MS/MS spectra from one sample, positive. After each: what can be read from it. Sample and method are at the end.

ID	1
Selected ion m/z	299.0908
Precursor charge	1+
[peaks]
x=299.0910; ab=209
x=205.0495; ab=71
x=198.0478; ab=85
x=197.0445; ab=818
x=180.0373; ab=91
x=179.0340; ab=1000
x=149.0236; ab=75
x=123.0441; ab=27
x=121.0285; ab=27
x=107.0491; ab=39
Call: Tentative composition C17H15O5+. May be an in-source fragment. Confidence 0.51. Observed at 3.5 min.
Annotated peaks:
149.0236 C8H5O3+
179.0340 C9H7O4+
197.0445 C9H9O5+
205.0495 C11H9O4+ (loss of C6H6O)
299.0910 C17H15O5+ (precursor)

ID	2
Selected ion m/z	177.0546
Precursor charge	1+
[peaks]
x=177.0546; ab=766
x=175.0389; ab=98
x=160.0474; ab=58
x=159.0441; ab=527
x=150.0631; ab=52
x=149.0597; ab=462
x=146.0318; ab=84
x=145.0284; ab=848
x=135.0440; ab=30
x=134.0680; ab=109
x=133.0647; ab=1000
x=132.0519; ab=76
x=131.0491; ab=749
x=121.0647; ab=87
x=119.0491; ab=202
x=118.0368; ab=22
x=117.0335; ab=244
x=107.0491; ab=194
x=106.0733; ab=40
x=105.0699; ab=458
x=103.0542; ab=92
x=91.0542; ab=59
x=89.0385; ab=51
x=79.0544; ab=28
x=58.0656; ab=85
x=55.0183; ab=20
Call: Composition C10H9O3+; not identified further. Confidence 1.00. Observed at 3.2 min.
Annotated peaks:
89.0385 C7H5+ (loss of C3H4O3)
91.0542 C7H7+ (loss of C3H2O3)
103.0542 C8H7+ (loss of C2H2O3)
105.0699 C8H9+ (loss of C2O3)
107.0491 C7H7O+ (loss of C3H2O2)
117.0335 C8H5O+ (loss of C2H4O2)
119.0491 C8H7O+ (loss of C2H2O2)
121.0647 C8H9O+ (loss of C2O2)
131.0491 C9H7O+ (loss of CH2O2)
133.0647 C9H9O+ (loss of CO2)
145.0284 C9H5O2+ (loss of CH4O)
149.0597 C9H9O2+ (loss of CO)
159.0441 C10H7O2+ (loss of H2O)
177.0546 C10H9O3+ (precursor)

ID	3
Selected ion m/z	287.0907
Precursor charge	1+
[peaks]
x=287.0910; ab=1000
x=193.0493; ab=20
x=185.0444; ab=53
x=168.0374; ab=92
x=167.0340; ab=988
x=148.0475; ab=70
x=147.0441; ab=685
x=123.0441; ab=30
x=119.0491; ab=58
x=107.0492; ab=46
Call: [M+H]+, C16H14O5, COc1cc(O)c2c(c1)OC(c1ccc(O)cc1)CC2=O, Sakuranetin [level 2]. Class: Flavonoids. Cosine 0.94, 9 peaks. Observed at 3.3 min.
Annotated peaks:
107.0492 C7H7O+
119.0491 C8H7O+
123.0441 C7H7O2+
167.0340 C8H7O4+
287.0910 C16H15O5+ (precursor)

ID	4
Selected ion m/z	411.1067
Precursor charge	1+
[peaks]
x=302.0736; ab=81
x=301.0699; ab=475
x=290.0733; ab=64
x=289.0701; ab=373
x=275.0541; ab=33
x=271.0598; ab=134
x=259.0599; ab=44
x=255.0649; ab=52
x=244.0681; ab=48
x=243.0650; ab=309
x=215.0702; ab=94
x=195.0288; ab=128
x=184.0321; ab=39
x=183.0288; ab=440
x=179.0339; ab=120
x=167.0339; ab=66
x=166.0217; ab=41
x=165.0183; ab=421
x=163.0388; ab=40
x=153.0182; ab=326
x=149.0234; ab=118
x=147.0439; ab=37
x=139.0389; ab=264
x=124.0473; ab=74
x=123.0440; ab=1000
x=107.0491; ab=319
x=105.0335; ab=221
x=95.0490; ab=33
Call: Ion C22H19O8+, likely [M+H]+ of C22H18O8; structure open. Class: Diarylheptanoids. Confidence 0.92. Observed at 3.2 min.
Annotated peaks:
105.0335 C7H5O+
107.0491 C7H7O+
123.0440 C7H7O2+
139.0389 C7H7O3+
149.0234 C8H5O3+
153.0182 C7H5O4+
165.0183 C8H5O4+
167.0339 C8H7O4+
179.0339 C9H7O4+
183.0288 C8H7O5+
195.0288 C9H7O5+
215.0702 C13H11O3+
243.0650 C14H11O4+
255.0649 C15H11O4+
259.0599 C14H11O5+
271.0598 C15H11O5+
289.0701 C15H13O6+
301.0699 C16H13O6+

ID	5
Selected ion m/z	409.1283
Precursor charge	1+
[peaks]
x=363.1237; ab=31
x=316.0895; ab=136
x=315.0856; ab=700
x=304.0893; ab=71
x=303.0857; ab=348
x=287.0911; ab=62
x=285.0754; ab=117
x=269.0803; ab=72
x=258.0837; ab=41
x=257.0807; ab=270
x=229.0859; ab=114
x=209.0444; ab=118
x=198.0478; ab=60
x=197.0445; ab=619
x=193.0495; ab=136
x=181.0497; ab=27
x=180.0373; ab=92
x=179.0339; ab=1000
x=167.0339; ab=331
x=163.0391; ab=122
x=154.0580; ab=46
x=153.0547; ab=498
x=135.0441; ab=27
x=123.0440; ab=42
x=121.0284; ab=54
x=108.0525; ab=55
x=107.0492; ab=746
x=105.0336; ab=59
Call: Ion C23H21O7+, likely [M+H]+ of C23H20O7; structure open. Class: Diarylheptanoids. Confidence 0.97. Observed at 3.3 min.
Annotated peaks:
105.0336 C7H5O+
107.0492 C7H7O+
121.0284 C7H5O2+
123.0440 C7H7O2+
153.0547 C8H9O3+
163.0391 C9H7O3+
167.0339 C8H7O4+
179.0339 C9H7O4+
193.0495 C10H9O4+
197.0445 C9H9O5+
209.0444 C10H9O5+
229.0859 C14H13O3+
257.0807 C15H13O4+
269.0803 C16H13O4+
285.0754 C16H13O5+
287.0911 C16H15O5+
303.0857 C16H15O6+
315.0856 C17H15O6+ (loss of C6H6O)

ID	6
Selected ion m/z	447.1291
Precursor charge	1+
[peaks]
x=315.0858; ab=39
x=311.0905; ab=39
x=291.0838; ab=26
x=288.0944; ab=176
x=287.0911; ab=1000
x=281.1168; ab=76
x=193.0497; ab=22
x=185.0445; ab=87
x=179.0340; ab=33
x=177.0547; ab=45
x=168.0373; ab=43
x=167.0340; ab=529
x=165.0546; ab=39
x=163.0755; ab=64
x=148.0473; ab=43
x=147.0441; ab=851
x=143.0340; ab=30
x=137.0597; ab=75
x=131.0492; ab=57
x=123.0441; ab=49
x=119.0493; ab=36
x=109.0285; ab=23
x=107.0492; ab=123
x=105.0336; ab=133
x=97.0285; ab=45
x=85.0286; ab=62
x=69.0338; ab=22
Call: Ion C22H23O10+, likely [M+H]+ of C22H22O10; structure open. Confidence 0.96. Observed at 3.5 min.
Annotated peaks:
85.0286 C4H5O2+
97.0285 C5H5O2+
105.0336 C7H5O+
107.0492 C7H7O+
123.0441 C7H7O2+
131.0492 C9H7O+
137.0597 C8H9O2+
163.0755 C10H11O2+
167.0340 C8H7O4+
177.0547 C10H9O3+
185.0445 C8H9O5+
281.1168 C18H17O3+
287.0911 C16H15O5+

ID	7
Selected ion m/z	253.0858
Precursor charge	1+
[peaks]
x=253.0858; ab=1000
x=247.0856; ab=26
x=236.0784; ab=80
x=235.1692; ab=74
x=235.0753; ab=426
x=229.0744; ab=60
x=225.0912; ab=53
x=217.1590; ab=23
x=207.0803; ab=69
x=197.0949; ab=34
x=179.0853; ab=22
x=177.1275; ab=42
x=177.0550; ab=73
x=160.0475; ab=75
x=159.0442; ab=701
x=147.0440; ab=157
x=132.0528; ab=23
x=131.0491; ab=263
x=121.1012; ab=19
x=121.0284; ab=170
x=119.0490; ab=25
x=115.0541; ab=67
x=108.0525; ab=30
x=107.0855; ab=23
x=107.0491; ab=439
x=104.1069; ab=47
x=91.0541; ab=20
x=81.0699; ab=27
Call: Composition C16H13O3+; not identified further. May be an in-source fragment. Confidence 1.00. Observed at 3.0 min.
Annotated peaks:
107.0491 C7H7O+
115.0541 C9H7+
121.0284 C7H5O2+
131.0491 C9H7O+
159.0442 C10H7O2+ (loss of C6H6O)
177.0550 C10H9O3+ (loss of C6H4)
197.0949 C14H13O+ (loss of C2O2)
207.0803 C15H11O+ (loss of CH2O2)
225.0912 C15H13O2+ (loss of CO)
235.0753 C16H11O2+ (loss of H2O)
253.0858 C16H13O3+ (precursor)

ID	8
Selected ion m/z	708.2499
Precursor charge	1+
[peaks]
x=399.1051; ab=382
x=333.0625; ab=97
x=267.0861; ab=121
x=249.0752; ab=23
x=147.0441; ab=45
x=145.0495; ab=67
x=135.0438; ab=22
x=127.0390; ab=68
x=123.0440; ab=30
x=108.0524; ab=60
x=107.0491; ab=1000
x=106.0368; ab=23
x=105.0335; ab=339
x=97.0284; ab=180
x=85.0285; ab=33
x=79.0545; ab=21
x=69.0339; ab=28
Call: Ion C33H42NO16+, likely [M+NH4]+ of C33H38O16; structure open. Class: Organooxygen compounds. Confidence 0.94. Observed at 3.1 min.
Annotated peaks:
97.0284 C5H5O2+
105.0335 C7H5O+
107.0491 C7H7O+
127.0390 C6H7O3+
145.0495 C6H9O4+
267.0861 C13H15O6+
399.1051 C21H19O8+

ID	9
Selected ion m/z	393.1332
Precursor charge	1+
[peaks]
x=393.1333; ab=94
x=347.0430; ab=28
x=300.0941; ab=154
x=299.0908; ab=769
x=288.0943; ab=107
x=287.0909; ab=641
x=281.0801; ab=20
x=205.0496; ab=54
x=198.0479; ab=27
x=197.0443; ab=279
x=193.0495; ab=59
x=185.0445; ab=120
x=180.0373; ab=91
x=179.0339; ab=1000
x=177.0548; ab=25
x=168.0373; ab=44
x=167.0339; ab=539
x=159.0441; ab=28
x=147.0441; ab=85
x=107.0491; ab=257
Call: Composition C23H21O6+; not identified further. Class: Diarylheptanoids. Confidence 1.00. Observed at 3.5 min.
Annotated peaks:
107.0491 C7H7O+
167.0339 C8H7O4+
179.0339 C9H7O4+
185.0445 C8H9O5+
193.0495 C10H9O4+
197.0443 C9H9O5+
205.0496 C11H9O4+
287.0909 C16H15O5+
299.0908 C17H15O5+ (loss of C6H6O)
393.1333 C23H21O6+ (precursor)

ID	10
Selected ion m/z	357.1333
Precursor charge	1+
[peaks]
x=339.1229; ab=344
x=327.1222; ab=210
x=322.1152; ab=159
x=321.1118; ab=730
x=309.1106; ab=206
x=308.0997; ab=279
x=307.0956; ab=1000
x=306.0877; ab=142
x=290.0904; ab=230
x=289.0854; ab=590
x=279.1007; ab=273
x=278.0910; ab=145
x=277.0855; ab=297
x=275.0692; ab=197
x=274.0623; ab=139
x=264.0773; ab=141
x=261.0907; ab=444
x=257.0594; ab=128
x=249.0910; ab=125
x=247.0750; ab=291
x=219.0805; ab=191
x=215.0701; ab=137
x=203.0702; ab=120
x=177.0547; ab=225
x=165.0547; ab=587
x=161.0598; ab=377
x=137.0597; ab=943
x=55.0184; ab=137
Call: Composition C20H21O6+; not identified further. Confidence 1.00. Observed at 3.4 min.
Annotated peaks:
55.0184 C3H3O+
137.0597 C8H9O2+
161.0598 C10H9O2+
165.0547 C9H9O3+
177.0547 C10H9O3+
203.0702 C12H11O3+
215.0701 C13H11O3+
219.0805 C16H11O+
247.0750 C17H11O2+
249.0910 C17H13O2+
261.0907 C18H13O2+ (loss of C2H8O4)
264.0773 C17H12O3+•
274.0623 C18H10O3+•
275.0692 C18H11O3+ (loss of C2H10O3)
277.0855 C18H13O3+ (loss of C2H8O3)
279.1007 C18H15O3+ (loss of C2H6O3)
289.0854 C19H13O3+ (loss of CH8O3)
306.0877 C19H14O4+•
307.0956 C19H15O4+ (loss of CH6O2)
309.1106 C19H17O4+ (loss of CH4O2)
321.1118 C20H17O4+ (loss of 2 H2O)
327.1222 C19H19O5+ (loss of CH2O)
339.1229 C20H19O5+ (loss of H2O)

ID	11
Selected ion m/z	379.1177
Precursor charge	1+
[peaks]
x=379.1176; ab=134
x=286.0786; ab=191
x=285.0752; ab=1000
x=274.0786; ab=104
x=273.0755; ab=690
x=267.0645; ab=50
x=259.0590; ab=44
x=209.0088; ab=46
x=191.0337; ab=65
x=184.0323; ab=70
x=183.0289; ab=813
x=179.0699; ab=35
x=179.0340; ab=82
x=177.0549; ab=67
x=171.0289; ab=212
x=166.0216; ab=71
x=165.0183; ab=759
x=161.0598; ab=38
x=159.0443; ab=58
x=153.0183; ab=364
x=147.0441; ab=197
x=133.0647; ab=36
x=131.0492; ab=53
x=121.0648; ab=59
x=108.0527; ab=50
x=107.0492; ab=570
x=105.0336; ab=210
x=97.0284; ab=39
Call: Ion C22H19O6+, likely [M+H]+ of C22H18O6; structure open. Class: Diarylheptanoids. Confidence 0.97. Observed at 3.5 min.
Annotated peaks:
105.0336 C7H5O+
107.0492 C7H7O+
121.0648 C8H9O+
131.0492 C9H7O+
153.0183 C7H5O4+
159.0443 C10H7O2+
165.0183 C8H5O4+
171.0289 C7H7O5+
177.0549 C10H9O3+
179.0340 C9H7O4+
183.0289 C8H7O5+
191.0337 C10H7O4+
209.0088 C9H5O6+
259.0590 C14H11O5+
267.0645 C16H11O4+
273.0755 C15H13O5+
285.0752 C16H13O5+ (loss of C6H6O)
379.1176 C22H19O6+ (precursor)
Chance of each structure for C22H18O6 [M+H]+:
Phelligrin A, O=C1CC(c2ccc(O)cc2)Oc2cc(O)c(Cc3ccccc3O)c(O)c21 (7%)
O=C1CC(c2ccc(O)cc2)Oc2c(Cc3ccccc3O)c(O)cc(O)c21 (in silico) (4%)
not listed (89%)

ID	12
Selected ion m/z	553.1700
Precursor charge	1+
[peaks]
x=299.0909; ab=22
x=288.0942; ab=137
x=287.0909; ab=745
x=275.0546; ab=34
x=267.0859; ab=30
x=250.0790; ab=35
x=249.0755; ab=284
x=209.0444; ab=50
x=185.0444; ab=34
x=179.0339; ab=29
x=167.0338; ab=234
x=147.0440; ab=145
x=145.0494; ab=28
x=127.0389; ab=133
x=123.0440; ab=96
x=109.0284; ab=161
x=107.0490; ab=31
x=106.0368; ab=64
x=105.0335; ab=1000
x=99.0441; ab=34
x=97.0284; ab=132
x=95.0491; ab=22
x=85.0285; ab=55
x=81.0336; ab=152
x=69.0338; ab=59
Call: Composition C29H29O11+; not identified further. Confidence 1.00. Observed at 3.2 min.
Annotated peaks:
69.0338 C4H5O+
81.0336 C5H5O+
85.0285 C4H5O2+
97.0284 C5H5O2+
105.0335 C7H5O+
109.0284 C6H5O2+
123.0440 C7H7O2+
127.0389 C6H7O3+
167.0338 C8H7O4+
209.0444 C10H9O5+
249.0755 C13H13O5+
287.0909 C16H15O5+

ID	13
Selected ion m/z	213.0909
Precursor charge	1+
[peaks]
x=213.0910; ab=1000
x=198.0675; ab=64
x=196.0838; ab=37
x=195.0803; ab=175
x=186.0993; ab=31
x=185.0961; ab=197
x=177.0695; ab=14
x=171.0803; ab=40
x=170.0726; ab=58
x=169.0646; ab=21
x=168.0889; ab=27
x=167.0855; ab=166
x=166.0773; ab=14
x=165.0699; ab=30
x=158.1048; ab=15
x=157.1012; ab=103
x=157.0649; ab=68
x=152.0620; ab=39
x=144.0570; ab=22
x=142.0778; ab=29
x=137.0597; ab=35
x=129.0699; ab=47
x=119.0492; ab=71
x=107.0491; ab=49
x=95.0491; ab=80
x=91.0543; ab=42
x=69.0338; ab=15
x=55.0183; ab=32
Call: Composition C14H13O2+; not identified further. Confidence 1.00. Observed at 3.2 min.
Annotated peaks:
55.0183 C3H3O+
69.0338 C4H5O+
91.0543 C7H7+
95.0491 C6H7O+
107.0491 C7H7O+
119.0492 C8H7O+ (loss of C6H6O)
129.0699 C10H9+ (loss of C4H4O2)
137.0597 C8H9O2+ (loss of C6H4)
142.0778 C11H10+•
144.0570 C10H8O+•
152.0620 C12H8+•
157.0649 C11H9O+ (loss of C3H4O)
157.1012 C12H13+ (loss of C2O2)
165.0699 C13H9+ (loss of CH4O2)
167.0855 C13H11+ (loss of CH2O2)
169.0646 C12H9O+ (loss of C2H4O)
170.0726 C12H10O+•
171.0803 C12H11O+ (loss of C2H2O)
177.0695 C14H9+ (loss of 2 H2O)
185.0961 C13H13O+ (loss of CO)
195.0803 C14H11O+ (loss of H2O)
198.0675 C13H10O2+•
213.0910 C14H13O2+ (precursor)

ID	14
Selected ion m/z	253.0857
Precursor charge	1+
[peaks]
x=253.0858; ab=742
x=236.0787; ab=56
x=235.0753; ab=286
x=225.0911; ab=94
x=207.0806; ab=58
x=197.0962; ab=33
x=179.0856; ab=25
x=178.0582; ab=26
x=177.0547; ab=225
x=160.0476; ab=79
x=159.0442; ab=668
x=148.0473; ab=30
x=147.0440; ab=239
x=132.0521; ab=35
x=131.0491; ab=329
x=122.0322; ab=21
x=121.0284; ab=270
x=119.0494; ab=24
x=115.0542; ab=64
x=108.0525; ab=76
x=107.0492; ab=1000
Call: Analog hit: 3-[4-methoxy-3-(phenoxymethyl)phenyl]prop-2-enoic acid | COc1ccc(C=CC(=O)O)cc1COc1ccccc1 | [M+H-H2O]+ | delta -14.0157 | -CH2. 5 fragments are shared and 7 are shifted. That gives C16H13O3+. The scaffold is a hypothesis. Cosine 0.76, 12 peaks. Observed at 3.2 min.
Annotated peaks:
107.0492 C7H7O+
115.0542 C9H7+
131.0491 C9H7O+
159.0442 C10H7O2+ (loss of C6H6O)
177.0547 C10H9O3+ (loss of C6H4)
235.0753 C16H11O2+ (loss of H2O)
253.0858 C16H13O3+ (precursor)

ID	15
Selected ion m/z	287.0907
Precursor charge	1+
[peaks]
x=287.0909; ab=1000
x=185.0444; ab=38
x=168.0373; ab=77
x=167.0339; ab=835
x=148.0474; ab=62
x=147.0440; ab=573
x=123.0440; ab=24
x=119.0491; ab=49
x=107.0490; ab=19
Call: Putatively Sakuranetin (C16H14O5, [M+H]+): COc1cc(O)c2c(c1)OC(c1ccc(O)cc1)CC2=O. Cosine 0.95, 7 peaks. Observed at 3.0 min.
Annotated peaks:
107.0490 C7H7O+
119.0491 C8H7O+
123.0440 C7H7O2+
167.0339 C8H7O4+
287.0909 C16H15O5+ (precursor)

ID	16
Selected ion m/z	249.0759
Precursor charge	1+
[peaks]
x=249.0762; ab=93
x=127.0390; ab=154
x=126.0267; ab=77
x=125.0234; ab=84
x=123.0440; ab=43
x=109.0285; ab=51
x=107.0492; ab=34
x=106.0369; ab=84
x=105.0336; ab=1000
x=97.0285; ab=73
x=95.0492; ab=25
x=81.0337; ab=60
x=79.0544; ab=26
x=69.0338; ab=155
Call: Composition C13H13O5+; not identified further. Confidence 1.00. Observed at 3.3 min.
Annotated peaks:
69.0338 C4H5O+
81.0337 C5H5O+
97.0285 C5H5O2+
105.0336 C7H5O+
109.0285 C6H5O2+
123.0440 C7H7O2+
125.0234 C6H5O3+
127.0390 C6H7O3+
249.0762 C13H13O5+ (precursor)
Chance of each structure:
O=C(OC1C2OCC(O2)C2OC21)c1ccccc1 as [M+H]+ (12%)
O=C(OC1COC2C(=O)COC12)c1ccccc1 as [M+H]+ (12%)
O=C(OC1C(O)C2COC(O2)C1O)c1ccccc1 as [M+H-H2O]+ (5%)
O=C(OC1C2COC(O2)C2OC12)c1ccccc1 as [M+H]+ (in silico) (3%)
not listed (68%)

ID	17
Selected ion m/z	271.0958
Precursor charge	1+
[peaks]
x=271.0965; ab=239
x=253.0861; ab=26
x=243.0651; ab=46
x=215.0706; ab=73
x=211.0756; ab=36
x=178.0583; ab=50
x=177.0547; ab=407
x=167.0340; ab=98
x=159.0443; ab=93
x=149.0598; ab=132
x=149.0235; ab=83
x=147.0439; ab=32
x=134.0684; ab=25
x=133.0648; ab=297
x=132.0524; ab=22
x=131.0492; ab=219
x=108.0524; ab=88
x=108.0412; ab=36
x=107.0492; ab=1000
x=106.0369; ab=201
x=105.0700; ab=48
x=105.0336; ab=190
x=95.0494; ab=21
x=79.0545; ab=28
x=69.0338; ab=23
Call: Composition C16H15O4+; not identified further. Confidence 1.00. Observed at 3.4 min.
Annotated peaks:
105.0336 C7H5O+
105.0700 C8H9+
107.0492 C7H7O+
131.0492 C9H7O+
133.0648 C9H9O+
149.0235 C8H5O3+
149.0598 C9H9O2+
159.0443 C10H7O2+
167.0340 C8H7O4+
177.0547 C10H9O3+ (loss of C6H6O)
215.0706 C13H11O3+ (loss of C3H4O)
243.0651 C14H11O4+ (loss of C2H4)
271.0965 C16H15O4+ (precursor)

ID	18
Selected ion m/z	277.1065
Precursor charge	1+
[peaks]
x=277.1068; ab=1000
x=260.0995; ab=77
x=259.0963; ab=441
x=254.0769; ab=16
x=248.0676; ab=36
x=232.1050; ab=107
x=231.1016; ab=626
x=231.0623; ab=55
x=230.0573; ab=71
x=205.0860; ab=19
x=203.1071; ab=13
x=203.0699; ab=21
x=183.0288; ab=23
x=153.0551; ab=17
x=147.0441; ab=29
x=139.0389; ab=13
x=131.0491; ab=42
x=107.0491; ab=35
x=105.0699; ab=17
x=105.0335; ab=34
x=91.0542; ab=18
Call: Ion C15H17O5+, likely [M+H]+ of C15H16O5; structure open. Confidence 0.96. Observed at 3.1 min.
Annotated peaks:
105.0335 C7H5O+
107.0491 C7H7O+
131.0491 C9H7O+
230.0573 C13H10O4+•
231.1016 C14H15O3+ (loss of CH2O2)
259.0963 C15H15O4+ (loss of H2O)
277.1068 C15H17O5+ (precursor)
Chance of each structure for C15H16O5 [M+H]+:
Ascochitine, CCC(C)c1occ2c(O)c(C(=O)O)c(=O)cc-2c1C (17%)
CCCc1cc(=O)c2c(CC(=O)O)cc(OC)cc2o1 (in silico) (11%)
CCC(O)C=CC1=CC2=CC(=O)C(C)(O)C(=O)C2=CO1 (in silico) (3%)
not listed (69%)

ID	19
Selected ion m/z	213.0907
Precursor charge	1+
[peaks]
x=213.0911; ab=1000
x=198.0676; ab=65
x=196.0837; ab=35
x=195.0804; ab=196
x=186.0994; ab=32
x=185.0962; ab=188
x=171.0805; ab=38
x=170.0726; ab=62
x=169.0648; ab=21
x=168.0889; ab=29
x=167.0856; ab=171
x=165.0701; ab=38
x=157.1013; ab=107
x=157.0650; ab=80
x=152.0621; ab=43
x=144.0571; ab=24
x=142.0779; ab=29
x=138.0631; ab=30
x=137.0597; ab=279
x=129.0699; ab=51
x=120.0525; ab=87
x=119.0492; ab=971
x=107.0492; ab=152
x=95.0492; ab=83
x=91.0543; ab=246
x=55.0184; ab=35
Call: Composition C14H13O2+; not identified further. Confidence 1.00. Observed at 3.4 min.
Annotated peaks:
91.0543 C7H7+
95.0492 C6H7O+
107.0492 C7H7O+
119.0492 C8H7O+ (loss of C6H6O)
129.0699 C10H9+ (loss of C4H4O2)
137.0597 C8H9O2+ (loss of C6H4)
157.0650 C11H9O+ (loss of C3H4O)
157.1013 C12H13+ (loss of C2O2)
167.0856 C13H11+ (loss of CH2O2)
185.0962 C13H13O+ (loss of CO)
195.0804 C14H11O+ (loss of H2O)
213.0911 C14H13O2+ (precursor)

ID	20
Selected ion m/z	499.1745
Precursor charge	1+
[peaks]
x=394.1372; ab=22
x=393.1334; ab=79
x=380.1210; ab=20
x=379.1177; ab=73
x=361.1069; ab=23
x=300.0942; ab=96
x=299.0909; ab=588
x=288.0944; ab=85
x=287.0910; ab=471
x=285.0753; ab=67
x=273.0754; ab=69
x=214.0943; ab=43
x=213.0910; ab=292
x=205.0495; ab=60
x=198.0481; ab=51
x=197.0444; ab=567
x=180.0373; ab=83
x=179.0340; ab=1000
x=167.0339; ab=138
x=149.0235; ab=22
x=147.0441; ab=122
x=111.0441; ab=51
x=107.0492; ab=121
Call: Ion C30H27O7+, likely [M+H]+ of C30H26O7; structure open. Confidence 0.93. Observed at 3.5 min.
Annotated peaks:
107.0492 C7H7O+
111.0441 C6H7O2+
167.0339 C8H7O4+
179.0340 C9H7O4+
197.0444 C9H9O5+
205.0495 C11H9O4+
213.0910 C14H13O2+
273.0754 C15H13O5+
285.0753 C16H13O5+
287.0910 C16H15O5+
299.0909 C17H15O5+
379.1177 C22H19O6+
393.1334 C23H21O6+
Chance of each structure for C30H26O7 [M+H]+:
COc1c(Cc2ccccc2O)c(O)c2c(c1Cc1ccccc1O)OC(c1ccc(O)cc1)CC2=O (in silico) (4%)
COc1c(Cc2ccccc2O)c(O)c(Cc2ccccc2O)c(O)c1C(=O)C=Cc1cccc(O)c1 (in silico) (3%)
COc1c(Cc2ccccc2O)c(O)c(Cc2ccccc2O)c2c1C(=O)CC(c1ccc(O)cc1)O2 (in silico) (3%)
not listed (90%)

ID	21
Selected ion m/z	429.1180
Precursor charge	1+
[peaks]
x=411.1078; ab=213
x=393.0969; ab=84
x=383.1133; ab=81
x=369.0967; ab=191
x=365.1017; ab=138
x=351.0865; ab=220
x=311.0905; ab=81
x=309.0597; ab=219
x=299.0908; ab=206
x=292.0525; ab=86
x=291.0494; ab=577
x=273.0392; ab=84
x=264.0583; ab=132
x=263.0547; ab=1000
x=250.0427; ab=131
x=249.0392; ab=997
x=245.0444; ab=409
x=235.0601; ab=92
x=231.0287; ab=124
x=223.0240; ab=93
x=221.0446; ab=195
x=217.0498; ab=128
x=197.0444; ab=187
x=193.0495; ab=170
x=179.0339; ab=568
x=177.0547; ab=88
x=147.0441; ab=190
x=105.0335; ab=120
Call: Composition C22H21O9+; not identified further. Confidence 0.99. Observed at 2.9 min.
Annotated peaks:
105.0335 C7H5O+
177.0547 C10H9O3+
179.0339 C9H7O4+
193.0495 C10H9O4+
197.0444 C9H9O5+
217.0498 C12H9O4+
221.0446 C11H9O5+
223.0240 C10H7O6+
231.0287 C12H7O5+
235.0601 C12H11O5+
245.0444 C13H9O5+
249.0392 C12H9O6+
263.0547 C13H11O6+
273.0392 C14H9O6+
291.0494 C14H11O7+
299.0908 C17H15O5+
309.0597 C14H13O8+
311.0905 C18H15O5+
351.0865 C20H15O6+ (loss of C2H6O3)
365.1017 C21H17O6+ (loss of CH2O2 + H2O)
369.0967 C20H17O7+ (loss of C2H4O2)
383.1133 C21H19O7+ (loss of CH2O2)
393.0969 C22H17O7+ (loss of 2 H2O)
411.1078 C22H19O8+ (loss of H2O)

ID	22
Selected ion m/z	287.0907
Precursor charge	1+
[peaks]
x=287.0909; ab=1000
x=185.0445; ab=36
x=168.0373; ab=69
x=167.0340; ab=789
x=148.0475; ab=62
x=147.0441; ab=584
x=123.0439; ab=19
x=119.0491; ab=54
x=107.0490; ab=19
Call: Level 2: Sakuranetin | C16H14O5 | [M+H]+ | COc1cc(O)c2c(c1)OC(c1ccc(O)cc1)CC2=O Regioisomers cannot be ruled out by MS2. Belongs to Phenylpropanoids and polyketides > Flavonoids. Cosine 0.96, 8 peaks. Observed at 3.2 min.
Annotated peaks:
107.0490 C7H7O+
119.0491 C8H7O+
123.0439 C7H7O2+
167.0340 C8H7O4+
287.0909 C16H15O5+ (precursor)

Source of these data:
Organism: Mus musculus
MS platform: Q Exactive
Preparation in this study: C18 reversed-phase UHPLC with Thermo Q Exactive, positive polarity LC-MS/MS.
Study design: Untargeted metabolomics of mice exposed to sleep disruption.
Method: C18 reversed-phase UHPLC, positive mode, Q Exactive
Treatment: sleep disruption (group not specified)
Strain: C57BL/6N
Dataset: ONR MouseStudy
Repository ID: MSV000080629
